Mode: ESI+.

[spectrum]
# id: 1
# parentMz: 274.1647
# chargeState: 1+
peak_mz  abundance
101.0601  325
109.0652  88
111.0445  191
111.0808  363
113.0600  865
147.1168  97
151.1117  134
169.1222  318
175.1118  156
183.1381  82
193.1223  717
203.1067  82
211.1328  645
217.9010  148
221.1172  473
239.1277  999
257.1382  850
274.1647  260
The ion is C13H24NO5+. RT = 292 s.
Peak formulas, by exact mass: 101.0601 = C5H9O2+; 109.0652 = C7H9O+; 111.0445 = C6H7O2+; 111.0808 = C7H11O+; 113.0600 = C6H9O2+; 147.1168 = C11H15+; 151.1117 = C10H15O+; 169.1222 = C10H17O2+; 175.1118 = C12H15O+ loss of CH9NO4; 183.1381 = C11H19O2+ loss of C2H5NO3; 193.1223 = C12H17O2+ loss of CH7NO3; 203.1067 = C13H15O2+ loss of H9NO3; 211.1328 = C12H19O3+ loss of CH5NO2; 221.1172 = C13H17O3+ loss of 2 H2O + NH3; 239.1277 = C13H19O4+ loss of H2O + NH3; 257.1382 = C13H21O5+ loss of NH3; 274.1647 = precursor

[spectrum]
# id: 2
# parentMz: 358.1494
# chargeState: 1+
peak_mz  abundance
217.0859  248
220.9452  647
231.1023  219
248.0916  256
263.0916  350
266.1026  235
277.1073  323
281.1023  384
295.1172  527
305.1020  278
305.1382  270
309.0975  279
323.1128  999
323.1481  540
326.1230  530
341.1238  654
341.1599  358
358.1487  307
The ion is C16H24NO8+. RT = 293 s.
Peak formulas, by exact mass: 217.0859 = C13H13O3+; 231.1023 = C14H15O3+; 248.0916 = C13H14NO4+; 263.0916 = C14H15O5+ loss of C2H9NO3; 266.1026 = C13H16NO5+ loss of C3H8O3; 277.1073 = C15H17O5+ loss of CH7NO3; 281.1023 = C14H17O6+ loss of C2H7NO2; 305.1020 = C16H17O6+ loss of 2 H2O + NH3; 309.0975 = C15H17O7+ loss of CH7NO; 323.1128 = C16H19O7+ loss of H2O + NH3; 341.1238 = C16H21O8+ loss of NH3; 358.1487 = precursor

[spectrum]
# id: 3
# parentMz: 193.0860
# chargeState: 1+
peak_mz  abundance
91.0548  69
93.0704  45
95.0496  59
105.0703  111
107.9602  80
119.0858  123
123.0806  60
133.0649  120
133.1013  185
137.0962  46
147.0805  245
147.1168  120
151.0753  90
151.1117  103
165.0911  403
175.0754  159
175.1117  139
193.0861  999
The ion is C11H13O3+. RT = 293 s.
Peak formulas, by exact mass: 91.0548 = C7H7+; 93.0704 = C7H9+; 95.0496 = C6H7O+ loss of C5H6O2; 105.0703 = C8H9+ loss of C3H4O3; 119.0858 = C9H11+ loss of C2H2O3; 123.0806 = C8H11O+ loss of C3H2O2; 133.0649 = C9H9O+ loss of C2H4O2; 137.0962 = C9H13O+ loss of C2O2; 147.0805 = C10H11O+ loss of CH2O2; 151.0753 = C9H11O2+ loss of C2H2O; 165.0911 = C10H13O2+ loss of CO; 175.0754 = C11H11O2+ loss of H2O; 193.0861 = precursor

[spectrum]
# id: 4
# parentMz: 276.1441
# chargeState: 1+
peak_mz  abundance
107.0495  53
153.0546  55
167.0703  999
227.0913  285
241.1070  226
Likely formula C12H18O6 ([M+NH4]+, ion C12H22NO6+). RT = 295 s.
Peak formulas, by exact mass: 107.0495 = C7H7O+; 167.0703 = C9H11O3+; 227.0913 = C11H15O5+ loss of CH7NO; 241.1070 = C12H17O5+ loss of H2O + NH3

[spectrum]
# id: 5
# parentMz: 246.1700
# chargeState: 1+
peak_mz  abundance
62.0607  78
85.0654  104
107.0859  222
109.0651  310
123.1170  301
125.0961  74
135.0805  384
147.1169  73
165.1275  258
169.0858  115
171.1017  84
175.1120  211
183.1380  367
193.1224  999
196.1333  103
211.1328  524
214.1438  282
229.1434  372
The ion is C12H24NO4+. RT = 298 s.
Peak formulas, by exact mass: 85.0654 = C5H9O+; 107.0859 = C8H11+; 109.0651 = C7H9O+; 123.1170 = C9H15+; 125.0961 = C8H13O+; 135.0805 = C9H11O+; 147.1169 = C11H15+ loss of CH9NO4; 165.1275 = C11H17O+ loss of CH7NO3; 169.0858 = C9H13O3+ loss of C3H11NO; 171.1017 = C9H15O3+ loss of C3H9NO; 175.1120 = C12H15O+ loss of H9NO3; 183.1380 = C11H19O2+ loss of CH5NO2; 193.1224 = C12H17O2+ loss of 2 H2O + NH3; 196.1333 = C11H18NO2+ loss of CH6O2; 211.1328 = C12H19O3+ loss of H2O + NH3; 214.1438 = C11H20NO3+ loss of CH4O; 229.1434 = C12H21O4+ loss of NH3

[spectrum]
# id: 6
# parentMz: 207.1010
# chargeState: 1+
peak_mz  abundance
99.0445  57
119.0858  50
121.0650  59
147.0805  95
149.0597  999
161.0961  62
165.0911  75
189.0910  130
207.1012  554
The ion is C12H15O3+. RT = 299 s.
Peak formulas, by exact mass: 99.0445 = C5H7O2+; 119.0858 = C9H11+ loss of C3H4O3; 121.0650 = C8H9O+ loss of C4H6O2; 147.0805 = C10H11O+ loss of C2H4O2; 149.0597 = C9H9O2+ loss of C3H6O; 161.0961 = C11H13O+ loss of CH2O2; 165.0911 = C10H13O2+ loss of C2H2O; 189.0910 = C12H13O2+ loss of H2O; 207.1012 = precursor

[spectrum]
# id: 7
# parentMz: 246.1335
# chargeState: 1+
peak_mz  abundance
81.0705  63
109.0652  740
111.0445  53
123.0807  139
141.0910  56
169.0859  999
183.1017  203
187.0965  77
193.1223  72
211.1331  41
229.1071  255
Likely formula C11H16O5 ([M+NH4]+, ion C11H20NO5+). RT = 301 s.
Peak formulas, by exact mass: 81.0705 = C6H9+; 109.0652 = C7H9O+; 111.0445 = C6H7O2+; 123.0807 = C8H11O+; 141.0910 = C8H13O2+; 169.0859 = C9H13O3+ loss of C2H7NO2; 183.1017 = C10H15O3+ loss of CH5NO2; 187.0965 = C9H15O4+ loss of C2H5NO; 229.1071 = C11H17O5+ loss of NH3

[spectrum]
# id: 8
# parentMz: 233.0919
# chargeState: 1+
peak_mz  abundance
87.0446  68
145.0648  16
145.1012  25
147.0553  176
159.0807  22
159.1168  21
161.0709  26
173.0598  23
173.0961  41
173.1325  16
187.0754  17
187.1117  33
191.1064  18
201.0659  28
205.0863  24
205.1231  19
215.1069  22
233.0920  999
Likely formula C12H12N2O3 ([M+H]+, ion C12H13N2O3+). RT = 301 s.
Peak formulas, by exact mass: 87.0446 = C4H7O2+; 145.0648 = C10H9O+ loss of C2H4N2O2; 145.1012 = C11H13+ loss of CN2O3; 147.0553 = C8H7N2O+ loss of C4H6O2; 159.0807 = C11H11O+ loss of CH2N2O2; 161.0709 = C9H9N2O+ loss of C3H4O2; 173.0598 = C11H9O2+ loss of CH4N2O; 201.0659 = C11H9N2O2+ loss of CH4O; 233.0920 = precursor

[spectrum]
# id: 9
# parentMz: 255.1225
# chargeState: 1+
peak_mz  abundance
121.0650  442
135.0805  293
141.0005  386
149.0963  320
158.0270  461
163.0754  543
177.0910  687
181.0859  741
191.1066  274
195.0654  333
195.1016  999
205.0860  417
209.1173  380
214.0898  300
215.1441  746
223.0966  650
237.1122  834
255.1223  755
The ion is C13H19O5+. RT = 302 s.
Peak formulas, by exact mass: 121.0650 = C8H9O+; 135.0805 = C9H11O+; 149.0963 = C10H13O+; 163.0754 = C10H11O2+ loss of C3H8O3; 177.0910 = C11H13O2+ loss of C2H6O3; 181.0859 = C10H13O3+ loss of C3H6O2; 191.1066 = C12H15O2+ loss of CH2O2 + H2O; 195.0654 = C10H11O4+ loss of C3H8O; 195.1016 = C11H15O3+ loss of C2H4O2; 205.0860 = C12H13O3+ loss of CH6O2; 209.1173 = C12H17O3+ loss of CH2O2; 223.0966 = C12H15O4+ loss of CH4O; 237.1122 = C13H17O4+ loss of H2O; 255.1223 = precursor

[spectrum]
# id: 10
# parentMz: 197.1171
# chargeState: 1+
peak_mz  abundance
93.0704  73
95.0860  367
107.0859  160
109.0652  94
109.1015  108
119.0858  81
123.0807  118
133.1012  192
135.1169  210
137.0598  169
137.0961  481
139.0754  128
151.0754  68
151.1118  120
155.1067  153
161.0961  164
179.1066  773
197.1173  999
Likely formula C11H16O3 ([M+H]+, ion C11H17O3+). RT = 302 s.
Peak formulas, by exact mass: 93.0704 = C7H9+; 95.0860 = C7H11+; 107.0859 = C8H11+ loss of C3H6O3; 109.0652 = C7H9O+ loss of C4H8O2; 109.1015 = C8H13+ loss of C3H4O3; 119.0858 = C9H11+ loss of C2H6O3; 123.0807 = C8H11O+ loss of C3H6O2; 133.1012 = C10H13+ loss of CH2O2 + H2O; 135.1169 = C10H15+ loss of CH2O3; 137.0598 = C8H9O2+ loss of C3H8O; 137.0961 = C9H13O+ loss of C2H4O2; 139.0754 = C8H11O2+ loss of C3H6O; 151.0754 = C9H11O2+ loss of C2H6O; 151.1118 = C10H15O+ loss of CH2O2; 155.1067 = C9H15O2+ loss of C2H2O; 161.0961 = C11H13O+ loss of 2 H2O; 179.1066 = C11H15O2+ loss of H2O; 197.1173 = precursor
Chance of each structure for C11H16O3 [M+H]+: Loliolide, CC1(C)CC(O)CC2(C)OC(=O)C=C12 (0.29); none of these (0.71)

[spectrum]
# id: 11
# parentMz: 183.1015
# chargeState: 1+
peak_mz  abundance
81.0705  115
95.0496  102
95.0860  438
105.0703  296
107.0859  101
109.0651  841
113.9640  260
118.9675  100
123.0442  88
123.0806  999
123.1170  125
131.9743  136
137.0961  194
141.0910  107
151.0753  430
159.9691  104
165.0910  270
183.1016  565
The ion is C10H15O3+. Possibly an in-source product of scan 7. RT = 302 s.
Peak formulas, by exact mass: 81.0705 = C6H9+; 95.0496 = C6H7O+ loss of C4H8O2; 95.0860 = C7H11+ loss of C3H4O3; 105.0703 = C8H9+ loss of C2H6O3; 107.0859 = C8H11+ loss of C2H4O3; 109.0651 = C7H9O+ loss of C3H6O2; 123.0442 = C7H7O2+ loss of C3H8O; 123.0806 = C8H11O+ loss of C2H4O2; 137.0961 = C9H13O+ loss of CH2O2; 141.0910 = C8H13O2+ loss of C2H2O; 151.0753 = C9H11O2+ loss of CH4O; 165.0910 = C10H13O2+ loss of H2O; 183.1016 = precursor

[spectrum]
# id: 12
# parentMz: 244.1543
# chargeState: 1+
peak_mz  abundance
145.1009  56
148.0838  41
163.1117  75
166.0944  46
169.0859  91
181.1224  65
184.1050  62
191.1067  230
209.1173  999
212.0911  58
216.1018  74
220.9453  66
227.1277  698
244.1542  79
The ion is C12H22NO4+. RT = 304 s.
Peak formulas, by exact mass: 145.1009 = C11H13+ loss of CH9NO4; 163.1117 = C11H15O+ loss of CH7NO3; 169.0859 = C9H13O3+ loss of C3H9NO; 181.1224 = C11H17O2+ loss of CH5NO2; 191.1067 = C12H15O2+ loss of 2 H2O + NH3; 209.1173 = C12H17O3+ loss of H2O + NH3; 227.1277 = C12H19O4+ loss of NH3; 244.1542 = precursor

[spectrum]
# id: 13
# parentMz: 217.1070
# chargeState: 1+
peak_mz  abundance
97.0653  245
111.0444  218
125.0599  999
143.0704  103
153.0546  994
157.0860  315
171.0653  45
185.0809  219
Likely formula C10H16O5 ([M+H]+, ion C10H17O5+). RT = 305 s.
Peak formulas, by exact mass: 97.0653 = C6H9O+; 111.0444 = C6H7O2+; 125.0599 = C7H9O2+ loss of C3H8O3; 143.0704 = C7H11O3+ loss of C3H6O2; 153.0546 = C8H9O3+ loss of C2H8O2; 157.0860 = C8H13O3+ loss of C2H4O2; 171.0653 = C8H11O4+ loss of C2H6O; 185.0809 = C9H13O4+ loss of CH4O
Chance of each structure for C10H16O5 [M+H]+: dimethyl 4-oxooctanedioate, COC(=O)CCCC(=O)CCC(=O)OC (0.06); dimethyl 3-acetylhexanedioate, COC(=O)CCC(CC(=O)OC)C(C)=O (0.04); none of these (0.90)

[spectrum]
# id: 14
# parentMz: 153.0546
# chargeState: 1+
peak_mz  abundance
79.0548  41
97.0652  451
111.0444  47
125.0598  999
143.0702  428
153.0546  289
The ion is C8H9O3+. Possibly an in-source product of scan 13. RT = 305 s.
Peak formulas, by exact mass: 79.0548 = C6H7+ loss of C2H2O3; 97.0652 = C6H9O+ loss of C2O2; 111.0444 = C6H7O2+ loss of C2H2O; 125.0598 = C7H9O2+ loss of CO; 153.0546 = precursor

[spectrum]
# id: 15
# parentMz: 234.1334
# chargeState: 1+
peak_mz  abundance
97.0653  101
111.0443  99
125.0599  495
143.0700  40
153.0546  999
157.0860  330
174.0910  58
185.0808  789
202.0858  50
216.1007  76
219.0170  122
Likely formula C10H16O5 ([M+NH4]+, ion C10H20NO5+). RT = 306 s.
Peak formulas, by exact mass: 97.0653 = C6H9O+; 111.0443 = C6H7O2+; 125.0599 = C7H9O2+; 143.0700 = C7H11O3+ loss of C3H9NO2; 153.0546 = C8H9O3+ loss of C2H11NO2; 157.0860 = C8H13O3+ loss of C2H7NO2; 185.0808 = C9H13O4+ loss of CH7NO
Chance of each structure for C10H16O5 [M+NH4]+: dimethyl 3-acetylhexanedioate, COC(=O)CCC(CC(=O)OC)C(C)=O (0.07); dimethyl 4-oxooctanedioate, COC(=O)CCCC(=O)CCC(=O)OC (0.04); none of these (0.89)

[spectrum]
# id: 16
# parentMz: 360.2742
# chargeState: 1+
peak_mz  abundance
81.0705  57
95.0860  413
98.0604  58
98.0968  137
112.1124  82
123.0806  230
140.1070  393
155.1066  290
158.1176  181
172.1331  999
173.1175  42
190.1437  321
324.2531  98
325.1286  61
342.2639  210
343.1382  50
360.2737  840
Likely formula C19H37NO5 ([M+H]+, ion C19H38NO5+). RT = 307 s.
Peak formulas, by exact mass: 81.0705 = C6H9+; 95.0860 = C7H11+; 98.0604 = C5H8NO+; 98.0968 = C6H12N+; 112.1124 = C7H14N+; 123.0806 = C8H11O+; 140.1070 = C8H14NO+; 155.1066 = C9H15O2+; 158.1176 = C8H16NO2+; 172.1331 = C9H18NO2+; 173.1175 = C9H17O3+; 190.1437 = C9H20NO3+; 324.2531 = C19H34NO3+ loss of 2 H2O; 342.2639 = C19H36NO4+ loss of H2O; 360.2737 = precursor

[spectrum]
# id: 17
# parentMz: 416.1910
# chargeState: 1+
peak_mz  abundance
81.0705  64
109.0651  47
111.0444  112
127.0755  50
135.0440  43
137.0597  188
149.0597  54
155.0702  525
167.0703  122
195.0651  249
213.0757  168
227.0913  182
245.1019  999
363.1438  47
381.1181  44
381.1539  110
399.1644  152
Likely formula C19H26O9 ([M+NH4]+, ion C19H30NO9+). RT = 309 s.
Peak formulas, by exact mass: 81.0705 = C6H9+; 109.0651 = C7H9O+; 111.0444 = C6H7O2+; 127.0755 = C7H11O2+; 135.0440 = C8H7O2+; 137.0597 = C8H9O2+; 149.0597 = C9H9O2+; 155.0702 = C8H11O3+; 167.0703 = C9H11O3+; 195.0651 = C10H11O4+; 213.0757 = C10H13O5+; 227.0913 = C11H15O5+; 245.1019 = C11H17O6+; 363.1438 = C19H23O7+ loss of 2 H2O + NH3

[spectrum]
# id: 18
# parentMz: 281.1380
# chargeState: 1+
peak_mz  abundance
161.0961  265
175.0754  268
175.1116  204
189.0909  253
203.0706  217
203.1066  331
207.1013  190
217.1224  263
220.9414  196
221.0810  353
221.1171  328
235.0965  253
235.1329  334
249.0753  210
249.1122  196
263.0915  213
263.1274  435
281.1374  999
The ion is C15H21O5+. RT = 309 s.
Peak formulas, by exact mass: 161.0961 = C11H13O+; 175.0754 = C11H11O2+; 175.1116 = C12H15O+; 189.0909 = C12H13O2+ loss of C3H8O3; 203.0706 = C12H11O3+ loss of C3H10O2; 203.1066 = C13H15O2+ loss of C2H6O3; 207.1013 = C12H15O3+ loss of C3H6O2; 217.1224 = C14H17O2+ loss of CH2O2 + H2O; 221.0810 = C12H13O4+ loss of C3H8O; 221.1171 = C13H17O3+ loss of C2H4O2; 235.0965 = C13H15O4+ loss of C2H6O; 235.1329 = C14H19O3+ loss of CH2O2; 249.1122 = C14H17O4+ loss of CH4O; 263.1274 = C15H19O4+ loss of H2O; 281.1374 = precursor

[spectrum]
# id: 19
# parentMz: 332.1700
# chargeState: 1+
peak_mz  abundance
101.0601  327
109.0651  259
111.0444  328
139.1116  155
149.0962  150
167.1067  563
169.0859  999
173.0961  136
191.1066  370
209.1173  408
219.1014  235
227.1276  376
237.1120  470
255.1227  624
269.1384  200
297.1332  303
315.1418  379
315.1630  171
Likely formula C15H22O7 ([M+NH4]+, ion C15H26NO7+). RT = 311 s.
Peak formulas, by exact mass: 101.0601 = C5H9O2+; 109.0651 = C7H9O+; 111.0444 = C6H7O2+; 139.1116 = C9H15O+; 149.0962 = C10H13O+; 167.1067 = C10H15O2+; 169.0859 = C9H13O3+; 173.0961 = C12H13O+; 191.1066 = C12H15O2+; 209.1173 = C12H17O3+; 219.1014 = C13H15O3+; 227.1276 = C12H19O4+; 237.1120 = C13H17O4+ loss of C2H9NO3; 255.1227 = C13H19O5+ loss of C2H7NO2; 269.1384 = C14H21O5+ loss of CH5NO2; 297.1332 = C15H21O6+ loss of H2O + NH3

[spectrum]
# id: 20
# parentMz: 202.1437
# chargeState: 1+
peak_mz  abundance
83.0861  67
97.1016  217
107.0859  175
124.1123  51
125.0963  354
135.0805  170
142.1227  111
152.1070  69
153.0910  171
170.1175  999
The ion is C10H20NO3+. Class: Fatty Acyls. RT = 312 s.
Peak formulas, by exact mass: 83.0861 = C6H11+; 97.1016 = C7H13+; 107.0859 = C8H11+ loss of C2H9NO3; 124.1123 = C8H14N+ loss of C2H6O3; 125.0963 = C8H13O+ loss of C2H7NO2; 135.0805 = C9H11O+ loss of CH9NO2; 142.1227 = C8H16NO+ loss of C2H4O2; 152.1070 = C9H14NO+ loss of CH6O2; 153.0910 = C9H13O2+ loss of CH7NO; 170.1175 = C9H16NO2+ loss of CH4O

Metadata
Study organism: Synechococcus and Environmental
Mass spectrometer: Q-Exactive HF
Preparation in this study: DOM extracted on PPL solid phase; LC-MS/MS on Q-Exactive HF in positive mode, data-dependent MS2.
Method: Q-Exactive HF, positive mode, MS2
Project: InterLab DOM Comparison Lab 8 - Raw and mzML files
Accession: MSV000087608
